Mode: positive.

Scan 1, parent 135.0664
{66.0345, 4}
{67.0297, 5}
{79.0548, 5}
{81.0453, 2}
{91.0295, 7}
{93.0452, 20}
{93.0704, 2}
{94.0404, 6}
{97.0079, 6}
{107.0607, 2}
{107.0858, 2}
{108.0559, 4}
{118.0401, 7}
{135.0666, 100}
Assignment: C6H7N4+; most likely C6H6N4 as [M+H]+. No structure assigned. RT = 4.9 min.
Ranked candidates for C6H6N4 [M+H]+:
  18% 2-amino-4-methylpyrimidine-5-carbonitrile, Cc1nc(N)ncc1C#N
  82% none of these
Assigned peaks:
  66.0345: C4H4N+
  67.0297: C3H3N2+
  81.0453: C4H5N2+
  91.0295: C5H3N2+
  93.0452: C5H5N2+
  94.0404: C4H4N3+
  108.0559: C5H6N3+
  118.0401: C6H4N3+
  135.0666: precursor

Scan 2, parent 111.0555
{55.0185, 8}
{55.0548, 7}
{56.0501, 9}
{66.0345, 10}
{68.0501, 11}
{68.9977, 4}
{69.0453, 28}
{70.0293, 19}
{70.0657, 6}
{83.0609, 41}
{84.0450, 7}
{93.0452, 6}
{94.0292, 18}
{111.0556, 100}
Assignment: The ion is C5H7N2O+. RT = 4.9 min.
Assigned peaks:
  55.0185: C3H3O+
  55.0548: C4H7+
  56.0501: C3H6N+
  66.0345: C4H4N+
  68.0501: C4H6N+
  69.0453: C3H5N2+
  70.0293: C3H4NO+
  83.0609: C4H7N2+
  84.0450: C4H6NO+
  93.0452: C5H5N2+
  94.0292: C5H4NO+
  111.0556: precursor

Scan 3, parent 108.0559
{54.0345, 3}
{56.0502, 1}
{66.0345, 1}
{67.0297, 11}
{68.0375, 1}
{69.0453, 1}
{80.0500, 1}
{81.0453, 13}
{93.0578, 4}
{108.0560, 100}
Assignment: The ion is C5H6N3+. RT = 4.9 min.
Assigned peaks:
  54.0345: C3H4N+
  66.0345: C4H4N+
  67.0297: C3H3N2+
  69.0453: C3H5N2+
  81.0453: C4H5N2+
  108.0560: precursor

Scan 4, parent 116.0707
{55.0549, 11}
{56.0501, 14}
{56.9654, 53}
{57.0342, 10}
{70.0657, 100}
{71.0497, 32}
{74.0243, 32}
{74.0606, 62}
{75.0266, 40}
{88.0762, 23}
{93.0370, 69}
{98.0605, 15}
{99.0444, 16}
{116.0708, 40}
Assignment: C5H10NO2+; most likely C5H9NO2 as [M+H]+. No structure assigned. RT = 4.9 min.
Ranked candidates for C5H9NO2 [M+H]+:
  11% Allylglycine, C=CCC(N)C(=O)O
  8% Proline, O=C(O)C1CCCN1
  4% 3-amino-5-methyloxolan-2-one, CC1CC(N)C(=O)O1
  77% none of these
Assigned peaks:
  55.0549: C4H7+
  56.0501: C3H6N+
  57.0342: C3H5O+
  70.0657: C4H8N+
  71.0497: C4H7O+
  74.0243: C2H4NO2+
  74.0606: C3H8NO+
  88.0762: C4H10NO+
  98.0605: C5H8NO+
  99.0444: C5H7O2+
  116.0708: precursor

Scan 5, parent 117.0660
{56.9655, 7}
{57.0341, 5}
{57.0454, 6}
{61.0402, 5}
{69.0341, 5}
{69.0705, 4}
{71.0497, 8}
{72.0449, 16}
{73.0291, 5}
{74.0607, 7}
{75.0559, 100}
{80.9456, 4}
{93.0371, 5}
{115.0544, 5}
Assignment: C4H9N2O2+; most likely C4H8N2O2 as [M+H]+. No structure assigned. RT = 4.9 min.
Ranked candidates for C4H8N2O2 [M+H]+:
  20% CC(=O)NNC(C)=O
  11% N-Acetylglycinamide, CC(=O)NCC(N)=O
  5% N-(formamidomethyl)acetamide, CC(=O)NCNC=O
  64% none of these
Assigned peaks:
  57.0341: C3H5O+
  57.0454: C2H5N2+
  72.0449: C3H6NO+
  73.0291: C3H5O2+
  74.0607: C3H8NO+
  75.0559: C2H7N2O+

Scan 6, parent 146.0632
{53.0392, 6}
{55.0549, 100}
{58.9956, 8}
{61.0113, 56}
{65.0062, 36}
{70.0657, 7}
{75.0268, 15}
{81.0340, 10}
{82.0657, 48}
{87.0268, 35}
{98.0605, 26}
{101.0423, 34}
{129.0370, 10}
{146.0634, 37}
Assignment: The ion is C6H12NOS+. Likely class: Sulfoxides. RT = 5.0 min.
Assigned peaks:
  53.0392: C4H5+
  55.0549: C4H7+
  58.9956: C2H3S+
  61.0113: C2H5S+
  65.0062: CH5OS+
  70.0657: C4H8N+
  75.0268: C3H7S+
  81.0340: C5H5O+
  82.0657: C5H8N+
  87.0268: C4H7S+
  98.0605: C5H8NO+
  101.0423: C5H9S+
  129.0370: C6H9OS+
  146.0634: precursor

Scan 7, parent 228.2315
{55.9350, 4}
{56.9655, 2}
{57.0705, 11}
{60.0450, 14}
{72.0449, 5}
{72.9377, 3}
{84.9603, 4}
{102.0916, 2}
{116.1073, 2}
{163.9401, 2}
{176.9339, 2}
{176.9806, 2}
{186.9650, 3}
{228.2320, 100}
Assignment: C14H30NO+; most likely C14H29NO as [M+H]+. No structure assigned. RT = 5.0 min.
Ranked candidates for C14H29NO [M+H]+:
  7% N-dodecylacetamide, CCCCCCCCCCCCNC(C)=O
  4% NN-Dimethyllauramide, CCCCCCCCCCCC(=O)N(C)C
  3% Tetradecanamide, CCCCCCCCCCCCCC(N)=O
  86% none of these
Assigned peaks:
  57.0705: C4H9+
  60.0450: C2H6NO+
  72.0449: C3H6NO+
  102.0916: C5H12NO+
  116.1073: C6H14NO+
  228.2320: precursor

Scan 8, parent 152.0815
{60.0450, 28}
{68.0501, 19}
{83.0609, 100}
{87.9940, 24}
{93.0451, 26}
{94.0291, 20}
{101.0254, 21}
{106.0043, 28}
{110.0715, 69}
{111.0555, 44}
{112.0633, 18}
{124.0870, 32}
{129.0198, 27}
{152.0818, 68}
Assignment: The ion is C7H10N3O+. RT = 5.0 min.
Assigned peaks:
  60.0450: C2H6NO+
  68.0501: C4H6N+
  83.0609: C4H7N2+
  93.0451: C5H5N2+
  94.0291: C5H4NO+
  110.0715: C5H8N3+
  111.0555: C5H7N2O+
  124.0870: C6H10N3+
  152.0818: precursor

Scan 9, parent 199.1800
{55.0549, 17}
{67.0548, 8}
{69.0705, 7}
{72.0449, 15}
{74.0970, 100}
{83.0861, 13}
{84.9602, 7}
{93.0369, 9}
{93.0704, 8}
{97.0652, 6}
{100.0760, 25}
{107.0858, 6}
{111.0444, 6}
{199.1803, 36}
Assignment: C11H23N2O+; most likely C11H22N2O as [M+H]+. No structure assigned. RT = 5.0 min.
Ranked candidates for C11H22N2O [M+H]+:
  22% 3-cyclohexyl-1,1-diethylurea, CCN(CC)C(=O)NC1CCCCC1
  4% 3-(cyclopentylmethyl)-1,1-diethylurea, CCN(CC)C(=O)NCC1CCCC1
  74% none of these
Assigned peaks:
  55.0549: C4H7+
  67.0548: C5H7+
  69.0705: C5H9+
  72.0449: C3H6NO+
  74.0970: C4H12N+
  83.0861: C6H11+
  93.0704: C7H9+
  97.0652: C6H9O+
  100.0760: C5H10NO+
  107.0858: C8H11+
  199.1803: precursor

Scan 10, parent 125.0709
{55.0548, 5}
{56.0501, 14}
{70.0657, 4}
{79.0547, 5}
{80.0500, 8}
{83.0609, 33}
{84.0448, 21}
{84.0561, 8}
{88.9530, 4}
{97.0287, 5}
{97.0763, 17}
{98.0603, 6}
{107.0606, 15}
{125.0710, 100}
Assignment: The ion is C6H9N2O+. RT = 5.0 min.
Assigned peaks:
  55.0548: C4H7+
  56.0501: C3H6N+
  70.0657: C4H8N+
  80.0500: C5H6N+
  83.0609: C4H7N2+
  84.0448: C4H6NO+
  97.0763: C5H9N2+
  98.0603: C5H8NO+
  107.0606: C6H7N2+
  125.0710: precursor

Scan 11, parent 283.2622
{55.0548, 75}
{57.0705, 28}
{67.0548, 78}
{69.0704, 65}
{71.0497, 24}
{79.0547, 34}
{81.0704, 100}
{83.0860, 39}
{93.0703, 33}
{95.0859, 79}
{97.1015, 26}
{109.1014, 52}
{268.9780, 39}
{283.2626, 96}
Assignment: C18H35O2+; most likely C18H34O2 as [M+H]+. No structure assigned. RT = 5.1 min.
Assigned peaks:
  55.0548: C4H7+
  57.0705: C4H9+
  67.0548: C5H7+
  69.0704: C5H9+
  71.0497: C4H7O+
  79.0547: C6H7+
  81.0704: C6H9+
  83.0860: C6H11+
  93.0703: C7H9+
  95.0859: C7H11+
  97.1015: C7H13+
  109.1014: C8H13+
  283.2626: precursor

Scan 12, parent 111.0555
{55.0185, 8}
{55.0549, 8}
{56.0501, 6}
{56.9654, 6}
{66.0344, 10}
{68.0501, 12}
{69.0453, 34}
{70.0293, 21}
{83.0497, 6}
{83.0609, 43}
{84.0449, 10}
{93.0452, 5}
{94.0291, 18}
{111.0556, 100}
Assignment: The ion is C5H7N2O+. RT = 5.1 min.
Assigned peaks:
  55.0185: C3H3O+
  55.0549: C4H7+
  56.0501: C3H6N+
  66.0344: C4H4N+
  68.0501: C4H6N+
  69.0453: C3H5N2+
  70.0293: C3H4NO+
  83.0609: C4H7N2+
  84.0449: C4H6NO+
  93.0452: C5H5N2+
  94.0291: C5H4NO+
  111.0556: precursor

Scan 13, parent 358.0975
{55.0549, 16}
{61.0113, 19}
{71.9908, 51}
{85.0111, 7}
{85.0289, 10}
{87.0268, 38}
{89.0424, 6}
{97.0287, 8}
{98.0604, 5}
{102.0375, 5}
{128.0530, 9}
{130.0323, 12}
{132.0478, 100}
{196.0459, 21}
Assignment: C12H23NO7S2, [M+H]+: CS(=O)CCCCC(=NO)SC1OC(CO)C(O)C(O)C1O or an isomer (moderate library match). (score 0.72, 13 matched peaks). RT = 5.1 min.
Assigned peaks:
  61.0113: C2H5S+
  85.0111: C4H5S+
  87.0268: C4H7S+
  97.0287: C5H5O2+
  98.0604: C5H8NO+
  102.0375: C4H8NS+
  128.0530: C6H10NS+
  130.0323: C5H8NOS+
  132.0478: C5H10NOS+

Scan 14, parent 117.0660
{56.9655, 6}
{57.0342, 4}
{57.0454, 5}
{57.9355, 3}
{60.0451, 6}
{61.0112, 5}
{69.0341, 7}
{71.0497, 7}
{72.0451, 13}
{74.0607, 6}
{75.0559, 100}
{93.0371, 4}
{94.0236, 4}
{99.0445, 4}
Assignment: C4H9N2O2+; most likely C4H8N2O2 as [M+H]+. No structure assigned. RT = 5.1 min.
Ranked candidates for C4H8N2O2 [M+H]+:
  20% CC(=O)NNC(C)=O
  11% N-Acetylglycinamide, CC(=O)NCC(N)=O
  5% N-(formamidomethyl)acetamide, CC(=O)NCNC=O
  64% none of these
Assigned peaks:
  57.0342: C3H5O+
  57.0454: C2H5N2+
  60.0451: C2H6NO+
  72.0451: C3H6NO+
  74.0607: C3H8NO+
  75.0559: C2H7N2O+

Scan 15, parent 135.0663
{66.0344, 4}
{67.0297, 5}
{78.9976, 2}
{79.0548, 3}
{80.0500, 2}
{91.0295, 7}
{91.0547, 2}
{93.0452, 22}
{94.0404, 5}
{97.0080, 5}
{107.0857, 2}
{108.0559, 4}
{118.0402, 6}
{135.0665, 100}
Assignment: C6H7N4+; most likely C6H6N4 as [M+H]+. No structure assigned. Likely class: Diazines. RT = 5.1 min.
Ranked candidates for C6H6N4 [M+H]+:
  18% 2-amino-4-methylpyrimidine-5-carbonitrile, Cc1nc(N)ncc1C#N
  82% none of these
Assigned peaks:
  66.0344: C4H4N+
  67.0297: C3H3N2+
  80.0500: C5H6N+
  91.0295: C5H3N2+
  93.0452: C5H5N2+
  94.0404: C4H4N3+
  108.0559: C5H6N3+
  118.0402: C6H4N3+
  135.0665: precursor

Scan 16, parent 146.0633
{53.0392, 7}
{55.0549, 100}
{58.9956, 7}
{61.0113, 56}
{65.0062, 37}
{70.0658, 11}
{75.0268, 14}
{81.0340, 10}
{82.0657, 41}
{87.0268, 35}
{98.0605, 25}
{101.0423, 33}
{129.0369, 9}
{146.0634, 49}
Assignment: The ion is C6H12NOS+. Likely class: Sulfoxides. RT = 5.2 min.
Assigned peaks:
  53.0392: C4H5+
  55.0549: C4H7+
  58.9956: C2H3S+
  61.0113: C2H5S+
  65.0062: CH5OS+
  70.0658: C4H8N+
  75.0268: C3H7S+
  81.0340: C5H5O+
  82.0657: C5H8N+
  87.0268: C4H7S+
  98.0605: C5H8NO+
  101.0423: C5H9S+
  129.0369: C6H9OS+
  146.0634: precursor

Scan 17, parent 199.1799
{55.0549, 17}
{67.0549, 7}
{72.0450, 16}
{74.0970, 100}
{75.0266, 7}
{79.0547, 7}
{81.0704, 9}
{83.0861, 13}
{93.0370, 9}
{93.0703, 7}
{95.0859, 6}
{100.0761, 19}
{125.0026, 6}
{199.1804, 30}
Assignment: C11H23N2O+; most likely C11H22N2O as [M+H]+. No structure assigned. RT = 5.2 min.
Ranked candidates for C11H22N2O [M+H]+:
  22% 3-cyclohexyl-1,1-diethylurea, CCN(CC)C(=O)NC1CCCCC1
  4% 3-(cyclopentylmethyl)-1,1-diethylurea, CCN(CC)C(=O)NCC1CCCC1
  74% none of these
Assigned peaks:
  55.0549: C4H7+
  67.0549: C5H7+
  72.0450: C3H6NO+
  74.0970: C4H12N+
  79.0547: C6H7+
  81.0704: C6H9+
  83.0861: C6H11+
  93.0703: C7H9+
  95.0859: C7H11+
  100.0761: C5H10NO+
  199.1804: precursor

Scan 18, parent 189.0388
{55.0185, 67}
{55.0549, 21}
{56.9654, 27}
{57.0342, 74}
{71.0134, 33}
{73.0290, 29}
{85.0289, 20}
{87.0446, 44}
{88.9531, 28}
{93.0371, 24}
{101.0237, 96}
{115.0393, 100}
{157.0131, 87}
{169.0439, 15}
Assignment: The ion is C7H9O6+. RT = 5.2 min.
Assigned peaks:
  55.0185: C3H3O+
  55.0549: C4H7+
  57.0342: C3H5O+
  71.0134: C3H3O2+
  73.0290: C3H5O2+
  85.0289: C4H5O2+
  87.0446: C4H7O2+
  101.0237: C4H5O3+
  115.0393: C5H7O3+
  157.0131: C6H5O5+

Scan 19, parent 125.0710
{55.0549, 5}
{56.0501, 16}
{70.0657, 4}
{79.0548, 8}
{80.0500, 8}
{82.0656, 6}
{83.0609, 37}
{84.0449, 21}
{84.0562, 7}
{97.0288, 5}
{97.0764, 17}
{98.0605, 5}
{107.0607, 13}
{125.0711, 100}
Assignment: The ion is C6H9N2O+. RT = 5.2 min.
Assigned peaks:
  55.0549: C4H7+
  56.0501: C3H6N+
  70.0657: C4H8N+
  80.0500: C5H6N+
  82.0656: C5H8N+
  83.0609: C4H7N2+
  84.0449: C4H6NO+
  97.0764: C5H9N2+
  98.0605: C5H8NO+
  107.0607: C6H7N2+
  125.0711: precursor

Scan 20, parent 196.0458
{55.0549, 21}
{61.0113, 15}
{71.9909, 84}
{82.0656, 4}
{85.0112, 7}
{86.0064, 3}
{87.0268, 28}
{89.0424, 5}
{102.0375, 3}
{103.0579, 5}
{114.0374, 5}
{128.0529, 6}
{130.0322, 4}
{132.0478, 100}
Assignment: C6H14NO2S2+; most likely C6H13NO2S2 as [M+H]+. No structure assigned. RT = 5.2 min.
Assigned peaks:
  55.0549: C4H7+
  61.0113: C2H5S+
  71.9909: C2H2NS+
  85.0112: C4H5S+
  87.0268: C4H7S+
  89.0424: C4H9S+
  103.0579: C5H11S+
  114.0374: C5H8NS+
  128.0529: C6H10NS+
  132.0478: C5H10NOS+

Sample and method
Species: Arabidopsis thaliana
Instrument: Q Exactive
Sample metadata: genotype: wild type (Col); method: C18 reverse phase, positive ESI, Q Exactive; treatment: wounding; material: leaves; extract: methanol-water (1:1); setting: ambient light; time: 0 h after wounding
Dataset: Athaliana WT mutant 0-6h positive mode
Repository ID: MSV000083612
